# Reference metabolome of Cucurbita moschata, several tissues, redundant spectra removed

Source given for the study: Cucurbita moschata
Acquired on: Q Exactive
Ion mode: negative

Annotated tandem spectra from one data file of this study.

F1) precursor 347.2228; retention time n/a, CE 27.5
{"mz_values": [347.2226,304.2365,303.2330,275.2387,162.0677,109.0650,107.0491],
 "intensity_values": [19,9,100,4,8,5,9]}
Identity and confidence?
Peaks explained: 303.2330 C20H31O2-, 275.2387 C19H31O-. Ion C21H31O4-, likely [M-H]- of C21H32O4; structure open.
Ranked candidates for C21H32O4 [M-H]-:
- CC(=O)CCCCCCCCCCCCc1cccc(O)c1C(=O)O (in silico), p=0.13
- none of these, p=0.87

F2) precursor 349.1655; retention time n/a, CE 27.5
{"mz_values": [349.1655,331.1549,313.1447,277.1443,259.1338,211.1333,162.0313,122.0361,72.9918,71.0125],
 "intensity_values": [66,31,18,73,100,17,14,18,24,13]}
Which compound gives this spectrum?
Main product ions: 313.1447 C19H21O4-, 277.1443 C16H21O4-, 259.1338 C16H19O3-. Ion formula C19H25O6-; adduct and structure open.

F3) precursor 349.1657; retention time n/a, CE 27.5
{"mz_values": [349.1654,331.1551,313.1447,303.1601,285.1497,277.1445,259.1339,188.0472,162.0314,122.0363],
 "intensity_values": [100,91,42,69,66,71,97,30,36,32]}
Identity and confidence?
Peaks explained: 331.1551 C19H23O5-, 259.1339 C16H19O3-. Ion formula C19H25O6-; adduct and structure open.

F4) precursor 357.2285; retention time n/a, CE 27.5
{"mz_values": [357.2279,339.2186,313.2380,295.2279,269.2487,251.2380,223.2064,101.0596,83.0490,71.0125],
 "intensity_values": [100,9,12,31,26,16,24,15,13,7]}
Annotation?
Fragment formulas: 295.2279 C18H31O3-, 269.2487 C17H33O2-, 251.2380 C17H31O-. Ion C19H33O6-, likely [M-H]- of C19H34O6; structure open.

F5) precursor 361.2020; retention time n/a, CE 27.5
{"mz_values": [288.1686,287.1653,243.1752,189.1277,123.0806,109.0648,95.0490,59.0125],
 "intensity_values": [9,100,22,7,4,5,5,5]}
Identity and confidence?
Fragments: 287.1653 C18H23O3-, 243.1752 C17H23O-. Ion formula C21H29O5-; adduct and structure open.

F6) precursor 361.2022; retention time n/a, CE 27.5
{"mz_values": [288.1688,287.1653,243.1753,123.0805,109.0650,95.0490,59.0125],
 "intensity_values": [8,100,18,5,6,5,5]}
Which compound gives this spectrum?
Main product ions: 287.1653 C18H23O3-, 243.1753 C17H23O-. Ion formula C21H29O5-; adduct and structure open.

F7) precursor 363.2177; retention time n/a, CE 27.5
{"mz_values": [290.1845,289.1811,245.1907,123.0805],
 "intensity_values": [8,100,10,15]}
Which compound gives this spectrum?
Ion formula C21H31O5-; adduct and structure open.

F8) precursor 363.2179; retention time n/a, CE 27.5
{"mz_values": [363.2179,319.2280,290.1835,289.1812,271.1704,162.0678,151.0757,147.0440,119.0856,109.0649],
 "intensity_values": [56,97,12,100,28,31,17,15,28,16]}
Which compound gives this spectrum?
Fragments: 319.2280 C20H31O3-, 289.1812 C18H25O3-. Ion formula C21H31O5-; adduct and structure open.

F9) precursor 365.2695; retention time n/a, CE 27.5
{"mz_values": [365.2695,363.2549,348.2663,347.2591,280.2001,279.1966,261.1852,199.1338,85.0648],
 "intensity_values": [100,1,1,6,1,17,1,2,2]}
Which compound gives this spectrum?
Assigned ions: 347.2591 C22H35O3-, 279.1966 C17H27O3-, 199.1338 C11H19O3-. Ion formula C22H37O4-; adduct and structure open.

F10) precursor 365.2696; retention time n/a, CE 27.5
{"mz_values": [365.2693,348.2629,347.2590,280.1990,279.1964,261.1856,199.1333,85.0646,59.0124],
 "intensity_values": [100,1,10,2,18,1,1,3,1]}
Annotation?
Ion formula C22H37O4-; adduct and structure open.

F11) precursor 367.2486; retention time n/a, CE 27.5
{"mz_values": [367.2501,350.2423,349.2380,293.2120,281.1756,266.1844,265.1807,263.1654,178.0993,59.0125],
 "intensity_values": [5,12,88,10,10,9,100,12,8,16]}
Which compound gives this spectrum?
Fragments: 281.1756 C16H25O4-, 265.1807 C16H25O3-, 263.1654 C16H23O3-. Ion C21H35O5-, likely [M-H]- of C21H36O5; structure open.
Ranked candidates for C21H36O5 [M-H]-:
- CC(C)CCC1=C(O)C(O)(CCC(C)C)C(=O)C(C(O)CC(C)C)=C1O, p=0.10
- CCC(C)C(=O)C1=C(O)C(O)(C(O)CCC(C)C)C(CC=C(C)C)C1O, p=0.09
- CCC(C)C(O)C1=C(O)C(CCC(C)C)=C(O)C(O)(CCC(C)C)C1=O, p=0.05
- CC(C)CCC(O)C1(O)C(O)=C(C(=O)CC(C)C)C(=O)C1CCC(C)C, p=0.04
- none of these, p=0.72

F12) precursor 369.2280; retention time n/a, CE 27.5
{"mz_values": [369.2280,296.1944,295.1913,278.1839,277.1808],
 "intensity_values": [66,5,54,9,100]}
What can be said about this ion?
Ion formula C20H33O6-; adduct and structure open.

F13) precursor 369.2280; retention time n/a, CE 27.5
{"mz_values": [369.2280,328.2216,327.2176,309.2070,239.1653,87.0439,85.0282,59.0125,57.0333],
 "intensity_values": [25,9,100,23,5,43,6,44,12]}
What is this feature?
Ion formula C20H33O6-; adduct and structure open.

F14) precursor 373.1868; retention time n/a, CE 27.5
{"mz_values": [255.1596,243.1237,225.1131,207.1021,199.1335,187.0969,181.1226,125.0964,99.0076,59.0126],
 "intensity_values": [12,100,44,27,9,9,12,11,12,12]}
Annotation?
Assigned ions: 243.1237 C12H19O5-, 225.1131 C12H17O4-. Ion C18H29O8-, likely [M-H]- of C18H30O8; structure open.

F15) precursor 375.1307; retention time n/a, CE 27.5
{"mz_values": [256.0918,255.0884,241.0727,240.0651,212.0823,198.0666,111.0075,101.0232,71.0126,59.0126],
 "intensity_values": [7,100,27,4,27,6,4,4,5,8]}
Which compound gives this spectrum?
Main product ions: 255.0884 C12H15O6-, 241.0727 C11H13O6-. [M-H]-, C17H20N4O6, n1(CC(O)C(O)C(O)CO)c2nc(=O)[nH]c(=O)c-2nc2cc(C)c(C)cc21, Riboflavin [level 2]

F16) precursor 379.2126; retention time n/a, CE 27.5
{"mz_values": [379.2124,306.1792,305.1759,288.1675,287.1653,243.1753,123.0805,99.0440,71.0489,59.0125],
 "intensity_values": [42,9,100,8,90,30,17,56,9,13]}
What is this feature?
Fragment formulas: 305.1759 C18H25O4-, 287.1653 C18H23O3-, 243.1753 C17H23O-. Ion formula C21H31O6-; adduct and structure open.

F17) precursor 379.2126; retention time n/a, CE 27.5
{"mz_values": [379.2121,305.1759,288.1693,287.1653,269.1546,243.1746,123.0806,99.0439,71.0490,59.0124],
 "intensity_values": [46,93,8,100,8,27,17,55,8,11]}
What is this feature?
Fragments: 305.1759 C18H25O4-, 287.1653 C18H23O3-, 269.1546 C18H21O2-. Ion formula C21H31O6-; adduct and structure open.

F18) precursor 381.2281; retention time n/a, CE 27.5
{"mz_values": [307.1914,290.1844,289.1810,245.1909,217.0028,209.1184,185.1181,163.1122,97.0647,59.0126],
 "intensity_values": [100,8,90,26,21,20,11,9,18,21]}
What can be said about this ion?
Fragment formulas: 307.1914 C18H27O4-, 289.1810 C18H25O3-, 245.1909 C17H25O-. Ion formula C21H33O6-; adduct and structure open.

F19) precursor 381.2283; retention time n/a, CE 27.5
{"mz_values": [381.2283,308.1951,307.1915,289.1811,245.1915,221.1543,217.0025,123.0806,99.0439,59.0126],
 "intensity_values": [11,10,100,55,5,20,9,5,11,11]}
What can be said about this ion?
Ion formula C21H33O6-; adduct and structure open.

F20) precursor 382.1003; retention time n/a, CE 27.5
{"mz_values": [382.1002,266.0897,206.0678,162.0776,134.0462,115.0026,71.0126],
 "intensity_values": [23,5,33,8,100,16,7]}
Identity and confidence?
Peaks explained: 206.0678 C7H12NO6-, 162.0776 C6H12NO4-, 134.0462 C4H8NO4-. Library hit: S-N6-succinyladenosine; C14H17N5O8; [M-H]-; O=C(O)CC(Nc1ncnc2c1ncn2C1OC(CO)C(O)C1O)C(=O)O.

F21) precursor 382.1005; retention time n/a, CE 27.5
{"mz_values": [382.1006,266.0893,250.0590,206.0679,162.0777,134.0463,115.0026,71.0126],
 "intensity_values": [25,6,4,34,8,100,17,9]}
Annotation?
Fragments: 250.0590 C9H8N5O4-, 206.0679 C7H12NO6-, 162.0777 C6H12NO4-, 134.0463 C4H8NO4-. Level 2: S-N6-succinyladenosine | C14H17N5O8 | [M-H]- | O=C(O)CC(Nc1ncnc2c1ncn2C1OC(CO)C(O)C1O)C(=O)O

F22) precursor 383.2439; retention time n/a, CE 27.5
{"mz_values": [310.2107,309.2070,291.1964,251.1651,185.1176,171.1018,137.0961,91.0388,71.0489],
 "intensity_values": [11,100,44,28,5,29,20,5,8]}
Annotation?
Fragment formulas: 309.2070 C18H29O4-, 291.1964 C18H27O3-, 251.1651 C15H23O3-. Ion formula C21H35O6-; adduct and structure open.

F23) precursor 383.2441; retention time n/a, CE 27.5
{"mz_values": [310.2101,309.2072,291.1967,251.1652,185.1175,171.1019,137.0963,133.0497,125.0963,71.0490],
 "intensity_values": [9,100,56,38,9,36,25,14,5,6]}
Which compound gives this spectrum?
Peaks explained: 309.2072 C18H29O4-, 291.1967 C18H27O3-, 251.1652 C15H23O3-. Ion formula C21H35O6-; adduct and structure open.

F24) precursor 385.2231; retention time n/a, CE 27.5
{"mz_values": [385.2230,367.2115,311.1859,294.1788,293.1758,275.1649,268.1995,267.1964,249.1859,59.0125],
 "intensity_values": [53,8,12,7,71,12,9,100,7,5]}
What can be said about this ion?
Assigned ions: 293.1758 C17H25O4-, 267.1964 C16H27O3-. Ion formula C20H33O7-; adduct and structure open.

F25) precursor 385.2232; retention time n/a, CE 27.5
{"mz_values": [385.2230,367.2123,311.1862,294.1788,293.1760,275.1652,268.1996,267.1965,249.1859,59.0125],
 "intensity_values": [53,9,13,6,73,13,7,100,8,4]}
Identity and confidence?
Fragments: 293.1760 C17H25O4-, 275.1652 C17H23O3-, 267.1965 C16H27O3-, 249.1859 C16H25O2-. Ion formula C20H33O7-; adduct and structure open.

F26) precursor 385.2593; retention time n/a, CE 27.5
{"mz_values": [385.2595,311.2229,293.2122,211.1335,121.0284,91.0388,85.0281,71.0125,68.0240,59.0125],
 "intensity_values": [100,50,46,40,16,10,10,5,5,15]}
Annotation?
Peaks explained: 311.2229 C18H31O4-, 293.2122 C18H29O3-. Ion formula C21H37O6-; adduct and structure open.

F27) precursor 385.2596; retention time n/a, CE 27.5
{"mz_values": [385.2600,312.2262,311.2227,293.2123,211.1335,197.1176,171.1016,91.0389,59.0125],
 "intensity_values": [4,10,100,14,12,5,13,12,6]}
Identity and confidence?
Ion formula C21H37O6-; adduct and structure open.

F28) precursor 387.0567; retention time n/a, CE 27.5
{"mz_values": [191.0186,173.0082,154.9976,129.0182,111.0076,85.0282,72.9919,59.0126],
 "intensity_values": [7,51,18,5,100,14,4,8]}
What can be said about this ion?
Unknown.

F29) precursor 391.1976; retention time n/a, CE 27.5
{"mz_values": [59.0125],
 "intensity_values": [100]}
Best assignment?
Not annotated.

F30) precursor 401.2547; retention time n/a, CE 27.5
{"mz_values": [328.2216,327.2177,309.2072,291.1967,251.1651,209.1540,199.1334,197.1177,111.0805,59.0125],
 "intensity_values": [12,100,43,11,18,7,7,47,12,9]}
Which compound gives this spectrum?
Main product ions: 327.2177 C18H31O5-, 309.2072 C18H29O4-, 251.1651 C15H23O3-. Ion formula C21H37O7-; adduct and structure open.

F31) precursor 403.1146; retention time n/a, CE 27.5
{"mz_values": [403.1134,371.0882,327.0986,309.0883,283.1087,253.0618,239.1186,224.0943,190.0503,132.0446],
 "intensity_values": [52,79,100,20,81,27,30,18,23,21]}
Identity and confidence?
Assigned ions: 327.0986 C17H15N2O5-, 283.1087 C16H15N2O3-. Ion C19H19N2O8-, likely [M-H]- of C19H20N2O8; structure open.

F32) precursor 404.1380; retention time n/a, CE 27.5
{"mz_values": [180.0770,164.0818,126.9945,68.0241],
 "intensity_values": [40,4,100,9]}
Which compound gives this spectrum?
Ion C20H23ClN3O4-, likely [M-H]- of C20H24ClN3O4; structure open.

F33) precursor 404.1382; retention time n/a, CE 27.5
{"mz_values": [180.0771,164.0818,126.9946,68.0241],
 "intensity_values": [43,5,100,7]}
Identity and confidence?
Ion C20H23ClN3O4-, likely [M-H]- of C20H24ClN3O4; structure open.

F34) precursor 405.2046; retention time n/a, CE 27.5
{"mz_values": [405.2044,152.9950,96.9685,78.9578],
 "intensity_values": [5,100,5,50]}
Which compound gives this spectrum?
Unassigned.

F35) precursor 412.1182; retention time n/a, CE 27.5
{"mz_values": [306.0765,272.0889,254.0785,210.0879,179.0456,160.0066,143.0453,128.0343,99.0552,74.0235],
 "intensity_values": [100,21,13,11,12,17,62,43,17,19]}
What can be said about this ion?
Main product ions: 306.0765 C10H16N3O6S-, 272.0889 C10H14N3O6-, 254.0785 C10H12N3O5-. Putatively S-(4-Hydroxybenzyl)glutathione (C17H23N3O7S, [M-H]-): NC(CCC(=O)NC(CSCc1ccc(O)cc1)C(=O)NCC(=O)O)C(=O)O

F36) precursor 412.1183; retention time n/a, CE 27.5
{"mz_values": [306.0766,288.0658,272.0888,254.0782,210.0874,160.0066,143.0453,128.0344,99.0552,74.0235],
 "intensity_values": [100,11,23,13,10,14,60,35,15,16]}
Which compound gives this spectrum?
Assigned ions: 306.0766 C10H16N3O6S-, 288.0658 C10H14N3O5S-, 272.0888 C10H14N3O6-, 254.0782 C10H12N3O5-. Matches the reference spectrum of S-(4-Hydroxybenzyl)glutathione. Formula C17H23N3O7S, ion [M-H]-, structure c1cc(O)ccc1CSCC(NC(=O)CCC(N)C(=O)O)C(=O)NCC(=O)O.

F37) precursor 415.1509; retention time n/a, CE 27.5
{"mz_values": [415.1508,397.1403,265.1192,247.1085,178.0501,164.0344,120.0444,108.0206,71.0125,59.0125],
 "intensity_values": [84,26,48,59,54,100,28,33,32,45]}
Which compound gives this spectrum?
No confident match or formula.

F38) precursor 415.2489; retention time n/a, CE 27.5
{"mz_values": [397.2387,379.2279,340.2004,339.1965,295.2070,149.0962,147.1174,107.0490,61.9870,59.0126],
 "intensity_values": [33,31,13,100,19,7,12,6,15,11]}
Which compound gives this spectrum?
Fragments: 397.2387 C25H33O4-, 379.2279 C25H31O3-, 339.1965 C22H27O3-, 295.2070 C21H27O-, 147.1174 C11H15-. Ion formula C25H35O5-; adduct and structure open.
